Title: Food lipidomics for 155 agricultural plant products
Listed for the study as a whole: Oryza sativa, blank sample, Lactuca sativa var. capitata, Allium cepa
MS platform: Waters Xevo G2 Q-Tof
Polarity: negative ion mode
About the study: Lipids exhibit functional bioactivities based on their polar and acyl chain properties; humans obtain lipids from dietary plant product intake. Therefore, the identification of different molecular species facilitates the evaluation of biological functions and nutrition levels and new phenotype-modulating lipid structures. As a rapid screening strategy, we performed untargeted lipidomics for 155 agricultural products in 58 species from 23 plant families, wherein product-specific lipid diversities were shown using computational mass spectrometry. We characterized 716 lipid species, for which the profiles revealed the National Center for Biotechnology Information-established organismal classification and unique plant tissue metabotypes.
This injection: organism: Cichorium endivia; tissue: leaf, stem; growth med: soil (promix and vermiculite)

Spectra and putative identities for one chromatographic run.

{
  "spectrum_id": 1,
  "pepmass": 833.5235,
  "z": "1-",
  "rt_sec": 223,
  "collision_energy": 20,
  "peak_list": {"152.995": [5, "C3H6O5P-"],"222.996": 3,"223.009": [2, "C6H7O9-"],"241.013": 17,"242.017": 1,"255.232": [20, "C16H31O2-"],"256.233": 3,"259.029": 1,"279.233": [21, "C18H31O2-"],"280.234": 4,"297.039": 2,"297.057": 1,"391.219": 7,"391.236": [3, "C19H35O8-"],"392.234": 1,"415.220": 2,"553.279": [7, "C25H46O11P-"],"554.282": 4,"555.269": 1,"571.295": 1,"577.273": 2,"578.266": 1,"833.522": [100, "precursor"]}
}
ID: Head-group and chain ions give phosphatidylinositol: PI 16:0_18:2, C43H79O13P, [M-H]-.

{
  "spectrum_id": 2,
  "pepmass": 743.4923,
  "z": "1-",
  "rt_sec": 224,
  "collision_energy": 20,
  "peak_list": {"152.995": [10, "C3H6O5P-"],"153.005": 3,"227.033": [6, "C6H12O7P-"],"253.218": [21, "C16H29O2-"],"254.220": 4,"255.232": [7, "C16H31O2-"],"279.233": [100, "C18H31O2-"],"280.238": 18,"507.275": [89, "C24H44O9P-"],"508.280": 29,"509.281": 3,"743.493": [72, "precursor"]}
}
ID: Lipid: PG 16:1_18:2 (C40H73O10P, [M-H]-).

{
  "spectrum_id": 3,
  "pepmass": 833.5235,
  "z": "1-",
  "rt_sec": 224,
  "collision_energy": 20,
  "peak_list": {"152.996": [5, "C3H6O5P-"],"223.001": [3, "C6H8O7P-"],"241.013": 20,"255.233": [21, "C16H31O2-"],"256.238": 4,"257.244": 1,"259.017": 1,"259.033": 1,"277.217": [2, "C18H29O2-"],"277.237": 1,"279.232": [23, "C18H31O2-"],"280.001": 1,"280.237": 5,"281.236": 1,"297.035": 3,"315.049": 1,"391.223": 9,"392.234": 2,"393.243": 1,"409.233": 1,"415.219": 1,"553.279": [6, "C25H46O11P-"],"554.278": 2,"571.283": 2,"577.286": 1,"833.523": [100, "precursor"]}
}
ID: [M-H]- of PI 16:0_18:2, C43H79O13P (rule-based lipid annotation).

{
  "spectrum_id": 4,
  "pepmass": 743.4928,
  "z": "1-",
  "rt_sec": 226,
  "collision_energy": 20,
  "peak_list": {"152.996": [13, "C3H6O5P-"],"171.005": [5, "C3H8O6P-"],"227.038": 3,"245.037": 4,"253.214": 28,"255.232": [63, "C16H31O2-"],"256.236": 9,"279.233": [100, "C18H31O2-"],"280.233": 8,"280.257": 3,"415.229": 3,"507.273": [78, "C24H44O9P-"],"508.279": 33,"509.291": 3,"510.284": 4,"743.484": [36, "precursor"]}
}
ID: The ion is C40H72O10P-. Class: Glycerophospholipids. (p = 0.99)

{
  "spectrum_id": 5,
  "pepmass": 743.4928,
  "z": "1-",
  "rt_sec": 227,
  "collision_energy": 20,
  "peak_list": {"152.996": [7, "C3H6O5P-"],"171.006": [5, "C3H8O6P-"],"253.219": [4, "C16H29O2-"],"255.232": [100, "C16H31O2-"],"256.239": 9,"279.232": [86, "C18H31O2-"],"280.235": 16,"415.228": 3,"483.280": 2,"507.276": [15, "C24H44O9P-"],"508.274": 4,"743.494": [10, "precursor"]}
}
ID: Fragments are those of a phosphatidylglycerol (or its isomer BMP). Mass fits PG 16:1_18:2, C40H73O10P, as [M-H]-.

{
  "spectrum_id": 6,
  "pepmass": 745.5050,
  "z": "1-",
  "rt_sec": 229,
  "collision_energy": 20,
  "peak_list": {"152.997": [11, "C3H6O5P-"],"171.006": 4,"255.233": [89, "C16H31O2-"],"256.235": 17,"279.234": [100, "C18H31O2-"],"280.239": 21,"281.237": 3,"391.228": 2,"415.221": 4,"465.271": 3,"745.507": [86, "precursor"]}
}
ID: phosphatidylglycerol (or its isomer BMP); PG 16:0_18:2; C40H75O10P; [M-H]-. Double-bond positions are not determined.

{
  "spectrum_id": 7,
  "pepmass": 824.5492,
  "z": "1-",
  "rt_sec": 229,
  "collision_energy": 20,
  "peak_list": {"224.074": 5,"274.292": 2,"277.219": [82, "C18H29O2-"],"278.220": 19,"278.287": 2,"279.233": [83, "C18H31O2-"],"280.235": 33,"502.289": 2,"502.329": 3,"504.310": 3,"673.498": 3,"693.466": 2,"764.525": [100, "C43H75NO8P- (C2H4O2 lost)"],"764.588": 12,"765.533": 53,"766.545": 11}
}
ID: [M+HCOO]- of PC 18:2_18:3, C44H78NO8P (rule-based lipid annotation).

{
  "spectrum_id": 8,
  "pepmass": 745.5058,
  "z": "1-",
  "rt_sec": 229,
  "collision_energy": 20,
  "peak_list": {"152.994": 9,"255.233": [79, "C16H31O2-"],"256.235": 14,"279.233": [100, "C18H31O2-"],"280.238": 22,"391.230": 3,"415.225": 3,"465.258": 2,"483.270": 2,"507.261": 2,"745.505": [82, "precursor"]}
}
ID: Level 3: PG 16:0_18:2 | C40H75O10P | [M-H]-.

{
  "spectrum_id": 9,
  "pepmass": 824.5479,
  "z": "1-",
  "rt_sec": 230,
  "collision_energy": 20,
  "peak_list": {"179.183": 5,"255.224": 4,"275.210": 6,"277.216": [100, "C18H29O2-"],"278.221": 15,"279.231": 98,"280.239": 24,"281.231": 3,"504.320": 3,"764.529": 82,"765.536": 34,"766.553": 7,"766.699": 5}
}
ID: phosphatidylcholine; PC 18:2_18:3; C44H78NO8P; [M+HCOO]-.

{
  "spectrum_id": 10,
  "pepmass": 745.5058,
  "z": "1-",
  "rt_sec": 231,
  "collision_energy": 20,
  "peak_list": {"152.996": [10, "C3H6O5P-"],"255.232": [62, "C16H31O2-"],"256.237": 18,"257.274": 2,"279.233": [91, "C18H31O2-"],"280.234": 16,"281.248": 3,"391.218": 4,"465.267": 2,"483.278": 3,"507.277": 2,"745.502": [100, "precursor"]}
}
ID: Fragments are those of a phosphatidylglycerol (or its isomer BMP). Mass fits PG 16:0_18:2, C40H75O10P, as [M-H]-.

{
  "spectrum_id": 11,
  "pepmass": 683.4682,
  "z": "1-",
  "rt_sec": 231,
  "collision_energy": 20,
  "peak_list": {"110.986": [4, "CH4O4P-"],"167.013": 2,"255.234": [53, "C16H31O2-"],"256.239": 8,"277.217": [100, "C18H29O2-"],"278.220": 23,"278.310": 3,"279.232": 4,"423.246": 3,"423.272": 3,"424.261": 3,"683.467": [20, "precursor"]}
}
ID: Lipid *OCC(COP(=O)(O)OC)O* with * = 2 chains, 34:3 in total (C38H69O8P, [M-H]-), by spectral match.

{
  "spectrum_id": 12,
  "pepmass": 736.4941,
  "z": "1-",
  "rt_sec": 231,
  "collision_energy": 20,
  "peak_list": {"140.019": 10,"196.039": 5,"277.218": [70, "C18H29O2-"],"278.223": 12,"278.318": 4,"279.235": [100, "C18H31O2-"],"280.233": 25,"281.237": 3,"458.276": 5,"736.484": [43, "precursor"]}
}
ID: [M-H]- of PE 18:2_18:3, C41H72NO8P (rule-based lipid annotation).

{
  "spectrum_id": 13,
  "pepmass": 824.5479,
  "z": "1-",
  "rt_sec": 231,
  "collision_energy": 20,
  "peak_list": {"168.047": 2,"185.025": 7,"277.220": 100,"278.206": 4,"278.224": 22,"279.233": [77, "C18H31O2-"],"280.234": 19,"421.089": 2,"430.294": 50,"430.345": 3,"430.400": 2,"430.460": 2,"452.126": 2,"502.291": 11,"504.333": 11,"505.317": 2,"693.452": 3,"694.467": 2,"735.331": 4,"764.522": [81, "C43H75NO8P- (C2H4O2 lost)"],"765.530": 43,"765.582": 19,"766.525": 16,"824.549": [12, "precursor"]}
}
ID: Head-group and chain ions give phosphatidylcholine: PC 18:2_18:3, C44H78NO8P, [M+HCOO]-.

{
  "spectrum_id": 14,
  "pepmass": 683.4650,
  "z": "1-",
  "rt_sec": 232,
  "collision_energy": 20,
  "peak_list": {"167.008": 3,"255.231": [64, "C16H31O2-"],"256.232": 10,"257.313": 5,"277.216": [100, "C18H29O2-"],"278.226": 15,"279.223": 6,"279.244": 4,"280.239": 5,"423.241": 2}
}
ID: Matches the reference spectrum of *OCC(COP(=O)(O)OC)O* with * = 2 chains, 34:3 in total: C38H69O8P, ion [M-H]-.

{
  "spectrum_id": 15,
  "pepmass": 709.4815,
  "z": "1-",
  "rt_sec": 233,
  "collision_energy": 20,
  "peak_list": {"277.219": [11, "C18H29O2-"],"278.218": 4,"279.234": [100, "C18H31O2-"],"280.237": 19,"281.251": [16, "C18H33O2-"],"447.249": [3, "C22H40O7P-"],"709.485": [23, "precursor"]}
}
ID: [M-H]- of *OCC(COP(=O)(O)OC)O* with * = 2 chains, 36:4 in total, C40H71O8P; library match, given at the level the spectrum supports.

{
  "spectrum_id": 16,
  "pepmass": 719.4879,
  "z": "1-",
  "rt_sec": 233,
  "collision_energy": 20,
  "peak_list": {"152.997": [12, "C3H6O5P-"],"227.033": [11, "C6H12O7P-"],"251.814": 4,"253.221": 17,"254.219": 3,"255.233": [100, "C16H31O2-"],"256.237": 14,"257.244": 3,"465.268": 4,"466.267": 4,"483.277": [96, "C22H44O9P-"],"484.265": 11,"484.308": 3,"485.265": 6,"485.300": [5, "C26H46O6P-"],"719.490": [35, "precursor"]}
}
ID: C38H72O10P-; most likely C38H73O10P as [M-H]-. No structure assigned. Class: Glycerophospholipids. (p = 0.97)

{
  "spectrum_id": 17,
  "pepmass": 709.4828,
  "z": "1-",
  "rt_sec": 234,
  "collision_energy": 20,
  "peak_list": {"277.214": 27,"278.219": 3,"279.233": [100, "C18H31O2-"],"280.238": 22,"281.251": [14, "C18H33O2-"],"282.249": 3,"709.484": [18, "precursor"]}
}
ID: *OCC(COP(=O)(O)OC)O* with * = 2 chains, 36:4 in total, C40H71O8P, [M-H]- (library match).

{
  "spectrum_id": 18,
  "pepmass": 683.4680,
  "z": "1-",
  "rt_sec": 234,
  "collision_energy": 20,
  "peak_list": {"110.983": 12,"129.087": 2,"167.001": 4,"185.024": 4,"227.193": 2,"227.227": 3,"253.212": 3,"253.233": 6,"255.232": [95, "C16H31O2-"],"256.238": 29,"257.190": 4,"257.242": 5,"277.218": [100, "C18H29O2-"],"278.224": 11,"279.231": [42, "C18H31O2-"],"280.237": 21,"281.045": 2,"281.235": 5,"405.254": 2,"423.260": 12,"424.261": 6,"428.236": 2,"447.253": 28,"448.267": 40,"683.471": [18, "precursor"]}
}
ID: Tentative: *OCC(COP(=O)(O)OC)O* with * = 2 chains, 34:3 in total (C38H69O8P, [M-H]-).

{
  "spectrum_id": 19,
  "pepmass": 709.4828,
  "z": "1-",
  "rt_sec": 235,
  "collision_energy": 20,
  "peak_list": {"110.984": [3, "CH4O4P-"],"277.218": [14, "C18H29O2-"],"278.215": 4,"279.233": [100, "C18H31O2-"],"279.339": 4,"280.239": 15,"281.247": [16, "C18H33O2-"],"282.260": 4,"709.487": [24, "precursor"]}
}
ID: C40H71O8P, seen as [M-H]-: *OCC(COP(=O)(O)OC)O* with * = 2 chains, 36:4 in total.

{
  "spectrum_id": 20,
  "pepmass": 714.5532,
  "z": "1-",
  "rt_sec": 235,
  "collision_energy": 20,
  "peak_list": {"101.023": 21,"102.025": 2,"113.025": [7, "C5H5O3-"],"119.035": [5, "C4H7O4-"],"131.027": 2,"131.036": [3, "C5H7O4-"],"179.056": [11, "C6H11O6-"],"225.224": [8, "C15H29O-"],"237.223": [3, "C16H29O-"],"253.215": 3,"255.225": 3,"266.272": 1,"271.247": 2,"272.259": [3, "C16H34NO2-"],"279.236": 1,"280.269": 15,"281.267": 3,"289.873": 2,"296.253": 3,"298.282": 5,"299.272": 2,"486.452": [2, "C29H60NO4-"],"534.490": [31, "C34H64NO3-"],"535.498": 16,"536.517": 1,"552.499": [27, "C34H66NO4-"],"553.499": 12,"714.553": [100, "precursor"]}
}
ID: C40H76NO9-; most likely C40H77NO9 as [M-H]-. No structure assigned. Class: Sphingolipids. (p = 0.97)
